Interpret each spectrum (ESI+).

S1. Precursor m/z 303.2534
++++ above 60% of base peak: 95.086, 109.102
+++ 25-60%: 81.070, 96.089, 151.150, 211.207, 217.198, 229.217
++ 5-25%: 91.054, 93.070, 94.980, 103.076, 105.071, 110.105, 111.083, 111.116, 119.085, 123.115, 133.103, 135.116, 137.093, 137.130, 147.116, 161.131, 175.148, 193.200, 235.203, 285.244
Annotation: C17H35O4+; most likely C17H34O4 as [M+H]+. No structure assigned. tR 7.3 min.
Peaks:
- m/z 285.244 C17H33O3+ (loss of H2O)
- m/z 229.217 C14H29O2+ (loss of C3H6O2)
- m/z 217.198 C16H25+ (loss of CH10O4)
- m/z 211.207 C14H27O+ (loss of C3H8O3)
- m/z 161.131 C12H17+
- m/z 151.150 C11H19+
- m/z 147.116 C11H15+
- m/z 135.116 C10H15+
- m/z 119.085 C9H11+
- m/z 111.116 C8H15+
- m/z 109.102 C8H13+
- m/z 105.071 C8H9+
- m/z 103.076 C5H11O2+
- m/z 95.086 C7H11+
- m/z 93.070 C7H9+
- m/z 91.054 C7H7+
- m/z 81.070 C6H9+

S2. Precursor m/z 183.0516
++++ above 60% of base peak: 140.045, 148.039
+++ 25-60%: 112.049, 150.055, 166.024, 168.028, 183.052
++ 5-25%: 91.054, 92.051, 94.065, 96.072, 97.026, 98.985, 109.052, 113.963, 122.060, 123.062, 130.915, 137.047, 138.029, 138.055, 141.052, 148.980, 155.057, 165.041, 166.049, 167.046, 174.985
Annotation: Ion formula C6H7N4O3+; adduct and structure open. Likely class: Imidazopyrimidines. tR 0.5 min.
Peaks:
- m/z 183.052 C6H7N4O3+ precursor
- m/z 166.024 C6H4N3O3+ (loss of NH3)
- m/z 165.041 C6H5N4O2+ (loss of H2O)
- m/z 155.057 C5H7N4O2+ (loss of CO)
- m/z 140.045 C5H6N3O2+ (loss of HNCO)
- m/z 138.029 C5H4N3O2+ (loss of CH3NO)
- m/z 137.047 C5H5N4O+ (loss of CH2O2)
- m/z 109.052 C4H5N4+ (loss of C2H2O3)

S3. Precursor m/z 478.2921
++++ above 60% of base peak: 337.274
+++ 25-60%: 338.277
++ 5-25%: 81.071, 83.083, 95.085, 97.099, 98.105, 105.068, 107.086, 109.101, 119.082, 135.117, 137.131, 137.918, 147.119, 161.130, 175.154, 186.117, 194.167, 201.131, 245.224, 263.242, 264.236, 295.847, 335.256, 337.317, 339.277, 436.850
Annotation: Ion formula C23H45NO7P+; adduct and structure open. Likely class: Glycerophospholipids. tR 6.2 min.
Peaks:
- m/z 337.274 C21H37O3+
- m/z 335.256 C21H35O3+
- m/z 147.119 C11H15+
- m/z 135.117 C10H15+
- m/z 109.101 C8H13+
- m/z 107.086 C8H11+
- m/z 95.085 C7H11+
- m/z 81.071 C6H9+

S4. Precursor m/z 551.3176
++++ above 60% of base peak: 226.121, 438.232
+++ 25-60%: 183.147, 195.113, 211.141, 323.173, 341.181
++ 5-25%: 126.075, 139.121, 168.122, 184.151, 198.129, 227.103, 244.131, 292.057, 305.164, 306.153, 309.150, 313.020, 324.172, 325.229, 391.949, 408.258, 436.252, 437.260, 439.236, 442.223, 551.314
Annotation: C26H43N6O7+; most likely C26H42N6O7 as [M+H]+. No structure assigned. Likely class: Polypeptides. tR 2.6 min.
Ranked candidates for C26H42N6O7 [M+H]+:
- CCC(C)C(N)C(=O)N1CCCC1C(=O)N1CCCC1C(=O)NC(CCC(N)=O)C(=O)N1CCCC1C(=O)O (in silico) (0.08)
- CC(C)CC(N)C(=O)N1CCCC1C(=O)N1CCCC1C(=O)NC(CCC(N)=O)C(=O)N1CCCC1C(=O)O (in silico) (0.04)
- not listed (0.88)
Peaks:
- m/z 551.314 C26H43N6O7+ precursor
- m/z 438.232 C20H32N5O6+
- m/z 325.229 C21H29N2O+
- m/z 323.173 C15H23N4O4+
- m/z 309.150 C9H21N6O6+
- m/z 306.153 C13H24NO7+
- m/z 305.164 C15H21N4O3+
- m/z 292.057 C12H10N3O6+
- m/z 244.131 C10H18N3O4+
- m/z 211.141 C6H19N4O4+
- m/z 198.129 C14H16N+
- m/z 195.113 C10H15N2O2+

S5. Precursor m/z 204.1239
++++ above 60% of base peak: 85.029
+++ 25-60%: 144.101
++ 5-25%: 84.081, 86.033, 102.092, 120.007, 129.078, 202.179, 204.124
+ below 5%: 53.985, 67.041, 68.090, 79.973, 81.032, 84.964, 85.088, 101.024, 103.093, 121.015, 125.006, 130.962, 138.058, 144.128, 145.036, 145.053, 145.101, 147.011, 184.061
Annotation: Ion formula C9H18NO4+; adduct and structure open. tR 0.4 min.
Peaks:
- m/z 204.124 C9H18NO4+ precursor
- m/z 144.101 C7H14NO2+ (loss of C2H4O2)
- m/z 102.092 C5H12NO+
- m/z 85.029 C4H5O2+
- m/z 84.081 C5H10N+

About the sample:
Organism or sample type: Homo sapiens
Mass spectrometer: maXis
Study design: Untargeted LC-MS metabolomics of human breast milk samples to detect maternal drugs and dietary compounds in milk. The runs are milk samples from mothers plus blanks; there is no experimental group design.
Method: RPLC positive mode, maXis impact HD
Material: breast milk
Project: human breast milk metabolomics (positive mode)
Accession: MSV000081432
